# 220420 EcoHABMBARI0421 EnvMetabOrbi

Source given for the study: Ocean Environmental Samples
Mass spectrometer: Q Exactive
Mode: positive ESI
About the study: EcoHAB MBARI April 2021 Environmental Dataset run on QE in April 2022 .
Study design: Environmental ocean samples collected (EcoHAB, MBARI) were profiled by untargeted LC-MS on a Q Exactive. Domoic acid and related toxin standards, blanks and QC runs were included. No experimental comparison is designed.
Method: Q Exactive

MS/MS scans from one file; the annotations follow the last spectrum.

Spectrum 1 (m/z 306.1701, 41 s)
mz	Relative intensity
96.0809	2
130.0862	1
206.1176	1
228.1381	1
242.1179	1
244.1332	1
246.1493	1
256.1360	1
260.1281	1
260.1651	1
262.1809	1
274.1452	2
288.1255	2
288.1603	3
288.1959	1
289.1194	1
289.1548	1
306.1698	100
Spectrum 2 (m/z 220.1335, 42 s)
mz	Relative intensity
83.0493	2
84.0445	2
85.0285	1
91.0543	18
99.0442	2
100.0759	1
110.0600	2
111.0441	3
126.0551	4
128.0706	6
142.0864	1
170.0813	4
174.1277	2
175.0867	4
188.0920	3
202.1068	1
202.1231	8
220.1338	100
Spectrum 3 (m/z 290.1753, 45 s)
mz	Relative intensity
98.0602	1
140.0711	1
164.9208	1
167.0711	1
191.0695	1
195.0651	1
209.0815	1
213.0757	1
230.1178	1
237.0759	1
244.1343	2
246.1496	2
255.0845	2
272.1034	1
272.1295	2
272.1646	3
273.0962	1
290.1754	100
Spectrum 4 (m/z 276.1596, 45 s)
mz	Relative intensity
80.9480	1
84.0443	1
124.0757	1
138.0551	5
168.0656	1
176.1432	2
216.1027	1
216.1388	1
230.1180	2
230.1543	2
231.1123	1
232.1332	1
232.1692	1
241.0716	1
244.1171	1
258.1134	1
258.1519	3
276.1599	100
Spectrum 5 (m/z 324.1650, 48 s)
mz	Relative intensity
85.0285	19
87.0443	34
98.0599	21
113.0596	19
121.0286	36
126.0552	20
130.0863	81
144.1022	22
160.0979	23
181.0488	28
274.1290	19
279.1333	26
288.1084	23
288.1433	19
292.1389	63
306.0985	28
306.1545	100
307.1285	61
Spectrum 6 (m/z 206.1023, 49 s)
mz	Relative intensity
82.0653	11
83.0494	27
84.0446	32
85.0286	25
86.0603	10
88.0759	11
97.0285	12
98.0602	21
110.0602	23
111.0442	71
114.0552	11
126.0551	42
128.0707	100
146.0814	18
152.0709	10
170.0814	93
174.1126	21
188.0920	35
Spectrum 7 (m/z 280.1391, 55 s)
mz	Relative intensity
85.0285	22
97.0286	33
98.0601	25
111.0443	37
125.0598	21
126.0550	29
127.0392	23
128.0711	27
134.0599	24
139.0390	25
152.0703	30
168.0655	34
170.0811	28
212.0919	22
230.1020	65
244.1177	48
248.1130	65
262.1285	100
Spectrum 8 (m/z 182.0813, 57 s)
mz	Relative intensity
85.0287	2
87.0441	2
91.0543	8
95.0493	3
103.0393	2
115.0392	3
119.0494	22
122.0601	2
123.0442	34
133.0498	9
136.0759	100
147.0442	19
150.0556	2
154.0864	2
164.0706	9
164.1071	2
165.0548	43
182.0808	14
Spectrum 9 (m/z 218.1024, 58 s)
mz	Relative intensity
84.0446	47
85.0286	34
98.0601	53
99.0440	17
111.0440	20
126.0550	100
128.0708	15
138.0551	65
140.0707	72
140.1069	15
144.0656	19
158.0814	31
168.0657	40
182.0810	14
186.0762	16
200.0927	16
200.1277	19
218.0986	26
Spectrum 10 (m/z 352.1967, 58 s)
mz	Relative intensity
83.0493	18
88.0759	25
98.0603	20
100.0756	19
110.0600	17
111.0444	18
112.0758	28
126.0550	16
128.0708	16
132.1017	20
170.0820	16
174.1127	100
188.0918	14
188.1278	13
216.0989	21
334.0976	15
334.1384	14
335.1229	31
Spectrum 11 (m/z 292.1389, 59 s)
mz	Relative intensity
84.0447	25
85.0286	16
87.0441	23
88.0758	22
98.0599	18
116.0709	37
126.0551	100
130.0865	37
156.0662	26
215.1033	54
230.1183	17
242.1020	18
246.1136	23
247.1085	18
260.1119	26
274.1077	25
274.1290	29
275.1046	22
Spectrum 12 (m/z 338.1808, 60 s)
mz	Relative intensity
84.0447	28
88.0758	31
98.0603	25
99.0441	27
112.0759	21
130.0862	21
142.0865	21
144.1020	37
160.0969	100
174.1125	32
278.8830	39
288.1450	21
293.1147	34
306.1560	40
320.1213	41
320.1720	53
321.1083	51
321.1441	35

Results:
1 (306.1701): Ion formula C17H24NO4+; adduct and structure open.
Fragment ions: 96.0809: C6H10N+; 130.0862: C6H12NO2+; 206.1176: C12H16NO2+; 228.1381: C15H18NO+ (C2H6O3 lost); 242.1179: C15H16NO2+ (C2H8O2 lost); 244.1332: C15H18NO2+ (C2H6O2 lost); 246.1493: C15H20NO2+ (C2H4O2 lost); 260.1281: C15H18NO3+ (C2H6O lost); 260.1651: C16H22NO2+ (CH2O2 lost); 262.1809: C16H24NO2+ (CO2 lost); 288.1603: C17H22NO3+ (H2O lost); 306.1698: C17H24NO4+ (precursor)
2 (220.1335): Ion formula C13H18NO2+; adduct and structure open.
Fragment ions: 83.0493: C5H7O+; 84.0445: C4H6NO+; 85.0285: C4H5O2+; 91.0543: C7H7+; 99.0442: C5H7O2+; 100.0759: C5H10NO+; 110.0600: C6H8NO+; 111.0441: C6H7O2+; 126.0551: C6H8NO2+ (C7H10 lost); 128.0706: C6H10NO2+ (C7H8 lost); 142.0864: C7H12NO2+ (C6H6 lost); 174.1277: C12H16N+ (CH2O2 lost); 202.1231: C13H16NO+ (H2O lost); 220.1338: C13H18NO2+ (precursor)
3 (290.1753): Ion formula C17H24NO3+; adduct and structure open.
Fragment ions: 98.0602: C5H8NO+; 140.0711: C7H10NO2+; 167.0711: C9H11O3+; 191.0695: C11H11O3+ (C6H13N lost); 230.1178: C14H16NO2+ (C3H8O lost); 244.1343: C15H18NO2+ (C2H6O lost); 246.1496: C15H20NO2+ (C2H4O lost); 272.1646: C17H22NO2+ (H2O lost); 290.1754: C17H24NO3+ (precursor)
4 (276.1596): Ion formula C16H22NO3+; adduct and structure open.
Fragment ions: 84.0443: C4H6NO+; 124.0757: C7H10NO+; 138.0551: C7H8NO2+; 168.0656: C8H10NO3+; 176.1432: C12H18N+; 216.1027: C13H14NO2+ (C3H8O lost); 216.1388: C14H18NO+ (C2H4O2 lost); 230.1180: C14H16NO2+ (C2H6O lost); 230.1543: C15H20NO+ (CH2O2 lost); 232.1332: C14H18NO2+ (C2H4O lost); 232.1692: C15H22NO+ (CO2 lost); 276.1599: C16H22NO3+ (precursor)
5 (324.1650): C13H26NO8+; most likely C13H25NO8 as [M+H]+. No structure assigned.
Fragment ions: 85.0285: C4H5O2+; 87.0443: C4H7O2+; 98.0599: C5H8NO+; 113.0596: C6H9O2+; 121.0286: C7H5O2+; 126.0552: C6H8NO2+; 130.0863: C6H12NO2+; 144.1022: C7H14NO2+; 160.0979: C7H14NO3+; 274.1290: C12H20NO6+ (CH6O2 lost); 292.1389: C12H22NO7+ (CH4O lost); 306.1545: C13H24NO7+ (H2O lost)
6 (206.1023): Ion formula C8H16NO5+; adduct and structure open.
Fragment ions: 82.0653: C5H8N+; 83.0494: C5H7O+; 84.0446: C4H6NO+; 85.0286: C4H5O2+; 86.0603: C4H8NO+; 88.0759: C4H10NO+; 97.0285: C5H5O2+; 98.0602: C5H8NO+; 110.0602: C6H8NO+ (C2H8O4 lost); 111.0442: C6H7O2+ (C2H9NO3 lost); 114.0552: C5H8NO2+ (C3H8O3 lost); 126.0551: C6H8NO2+ (C2H8O3 lost); 128.0707: C6H10NO2+ (C2H6O3 lost); 146.0814: C6H12NO3+ (C2H4O2 lost); 152.0709: C8H10NO2+ (3 H2O lost); 170.0814: C8H12NO3+ (2 H2O lost); 188.0920: C8H14NO4+ (H2O lost)
7 (280.1391): C11H22NO7+; most likely C11H21NO7 as [M+H]+. No structure assigned.
Fragment ions: 85.0285: C4H5O2+; 97.0286: C5H5O2+; 98.0601: C5H8NO+; 111.0443: C6H7O2+; 125.0598: C7H9O2+; 126.0550: C6H8NO2+; 127.0392: C6H7O3+; 128.0711: C6H10NO2+; 134.0599: C8H8NO+; 139.0390: C7H7O3+; 152.0703: C8H10NO2+; 168.0655: C8H10NO3+; 170.0811: C8H12NO3+; 212.0919: C10H14NO4+ (CH8O3 lost); 230.1020: C10H16NO5+ (CH6O2 lost); 244.1177: C11H18NO5+ (2 H2O lost); 248.1130: C10H18NO6+ (CH4O lost); 262.1285: C11H20NO6+ (H2O lost)
8 (182.0813): Ion formula C9H12NO3+; adduct and structure open. Likely class: Carboxylic acids and derivatives.
Fragment ions: 91.0543: C7H7+ (C2H5NO3 lost); 119.0494: C8H7O+ (CH5NO2 lost); 123.0442: C7H7O2+ (C2H5NO lost); 136.0759: C8H10NO+ (CH2O2 lost); 147.0442: C9H7O2+ (H2O + NH3 lost); 164.0706: C9H10NO2+ (H2O lost); 165.0548: C9H9O3+ (NH3 lost); 182.0808: C9H12NO3+ (precursor)
9 (218.1024): Ion formula C9H16NO5+; adduct and structure open.
Fragment ions: 84.0446: C4H6NO+; 85.0286: C4H5O2+; 98.0601: C5H8NO+; 99.0440: C5H7O2+; 111.0440: C6H7O2+; 126.0550: C6H8NO2+ (C3H8O3 lost); 128.0708: C6H10NO2+ (C3H6O3 lost); 138.0551: C7H8NO2+ (C2H8O3 lost); 140.0707: C7H10NO2+ (C2H6O3 lost); 140.1069: C8H14NO+ (CH2O4 lost); 144.0656: C6H10NO3+ (C3H6O2 lost); 158.0814: C7H12NO3+ (C2H4O2 lost); 168.0657: C8H10NO3+ (CH6O2 lost); 182.0810: C9H12NO3+ (2 H2O lost); 186.0762: C8H12NO4+ (CH4O lost); 200.0927: C9H14NO4+ (H2O lost)
10 (352.1967): C15H30NO8+; most likely C15H29NO8 as [M+H]+. No structure assigned. Likely class: Organooxygen compounds.
Fragment ions: 83.0493: C5H7O+; 88.0759: C4H10NO+; 98.0603: C5H8NO+; 100.0756: C5H10NO+; 110.0600: C6H8NO+; 111.0444: C6H7O2+; 112.0758: C6H10NO+; 126.0550: C6H8NO2+; 128.0708: C6H10NO2+; 132.1017: C6H14NO2+; 170.0820: C8H12NO3+; 174.1127: C8H16NO3+; 188.0918: C8H14NO4+; 188.1278: C9H18NO3+
11 (292.1389): Ion formula C12H22NO7+; adduct and structure open.
Fragment ions: 84.0447: C4H6NO+; 85.0286: C4H5O2+; 87.0441: C4H7O2+; 88.0758: C4H10NO+; 98.0599: C5H8NO+; 116.0709: C5H10NO2+; 126.0551: C6H8NO2+; 130.0865: C6H12NO2+; 156.0662: C7H10NO3+; 242.1020: C11H16NO5+ (CH6O2 lost); 274.1290: C12H20NO6+ (H2O lost)
12 (338.1808): C14H28NO8+; most likely C14H27NO8 as [M+H]+. No structure assigned. Likely class: Organooxygen compounds.
Fragment ions: 84.0447: C4H6NO+; 88.0758: C4H10NO+; 98.0603: C5H8NO+; 99.0441: C5H7O2+; 112.0759: C6H10NO+; 130.0862: C6H12NO2+; 142.0865: C7H12NO2+; 144.1020: C7H14NO2+; 160.0969: C7H14NO3+; 174.1125: C8H16NO3+; 288.1450: C13H22NO6+ (CH6O2 lost); 306.1560: C13H24NO7+ (CH4O lost)
